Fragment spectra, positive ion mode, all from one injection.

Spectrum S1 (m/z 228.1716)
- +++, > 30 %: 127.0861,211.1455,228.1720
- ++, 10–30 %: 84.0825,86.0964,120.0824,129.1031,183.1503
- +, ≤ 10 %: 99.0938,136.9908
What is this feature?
Likely formula C11H21N3O2 ([M+H]+, ion C11H22N3O2+). tR 35 s.
Peak assignments: 228.1720 C11H22N3O2+ precursor | 211.1455 C11H19N2O2+ loss of NH3 | 183.1503 C10H19N2O+ loss of CH3NO | 129.1031 C6H13N2O+ loss of C5H9NO | 127.0861 C6H11N2O+ loss of C5H11NO | 86.0964 C5H12N+ loss of C6H10N2O2
Ranked candidates for C11H21N3O2 [M+H]+: CC(C)CC1NC(=O)C(CCCN)NC1=O (in silico) (0.06) | 3-(4-aminobutyl)-6-propan-2-ylpiperazine-2,5-dione, CC(C)C1NC(=O)C(CCCCN)NC1=O (in silico) (0.04) | none of these (0.90)

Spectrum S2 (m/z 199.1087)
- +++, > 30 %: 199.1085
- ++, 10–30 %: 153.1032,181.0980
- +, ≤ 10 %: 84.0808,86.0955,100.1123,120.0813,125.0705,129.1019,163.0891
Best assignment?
The ion is C9H15N2O3+. tR 37 s.
Peak assignments: 199.1085 C9H15N2O3+ precursor | 181.0980 C9H13N2O2+ loss of H2O | 153.1032 C8H13N2O+ loss of CH2O2 | 129.1019 C6H13N2O+ loss of C3H2O2 | 125.0705 C6H9N2O+ loss of C3H6O2 | 120.0813 C8H10N+ loss of CH5NO3 | 100.1123 C6H14N+ loss of C3HNO3 | 84.0808 C5H10N+ loss of C4H5NO3

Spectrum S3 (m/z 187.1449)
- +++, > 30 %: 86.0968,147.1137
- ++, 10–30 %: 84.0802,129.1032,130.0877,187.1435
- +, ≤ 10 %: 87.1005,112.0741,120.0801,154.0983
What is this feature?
The ion is C9H19N2O2+. tR 37 s.
Peak assignments: 187.1435 C9H19N2O2+ precursor | 147.1137 C6H15N2O2+ loss of C3H4 | 129.1032 C6H13N2O+ loss of C3H6O | 120.0801 C8H10N+ loss of CH9NO2 | 86.0968 C5H12N+ loss of C4H7NO2 | 84.0802 C5H10N+ loss of C4H9NO2

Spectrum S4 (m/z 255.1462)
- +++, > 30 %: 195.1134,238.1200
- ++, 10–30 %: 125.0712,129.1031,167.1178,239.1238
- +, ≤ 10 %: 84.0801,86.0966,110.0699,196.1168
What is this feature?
Formula C11H18N4O3 ([M+H]+), rings plus double bonds: 5. No structure assigned. tR 49 s.
Peak assignments: 238.1200 C11H16N3O3+ loss of NH3 | 195.1134 C10H15N2O2+ loss of CH4N2O | 167.1178 C9H15N2O+ loss of C2H4N2O2 | 129.1031 C6H13N2O+ loss of C5H6N2O2 | 125.0712 C6H9N2O+ loss of C5H10N2O2 | 86.0966 C5H12N+ loss of C6H7N3O3 | 84.0801 C5H10N+ loss of C6H9N3O3

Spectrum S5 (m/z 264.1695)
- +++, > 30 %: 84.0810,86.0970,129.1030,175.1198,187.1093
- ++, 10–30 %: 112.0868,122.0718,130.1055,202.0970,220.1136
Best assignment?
The ion is C12H23N3NaO2+. Another ion of the same compound would help confirm this. tR 58 s.
Peak assignments: 187.1093 C11H16NaO+ loss of CH7N3O | 175.1198 C9H16N2Na+ loss of C3H7NO2 | 129.1030 C6H13N2O+ loss of C6H10NNaO | 122.0718 C6H8N3+ loss of C6H15NaO2 | 112.0868 C5H10N3+ loss of C7H13NaO2 | 86.0970 C5H12N+ loss of C7H11N2NaO2 | 84.0810 C5H10N+ loss of C7H13N2NaO2

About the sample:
Source: Eggerthella lenta
Mass spectrometer: maXis
Preparation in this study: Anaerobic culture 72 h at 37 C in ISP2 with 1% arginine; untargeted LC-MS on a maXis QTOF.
Sample: method: maXis; strain: Valencia; setting: anaerobic, 37 C; time: 72 h; medium: ISP2 with 1% arginine
Title: UCSF E lenta cultures of 30 isolates
MassIVE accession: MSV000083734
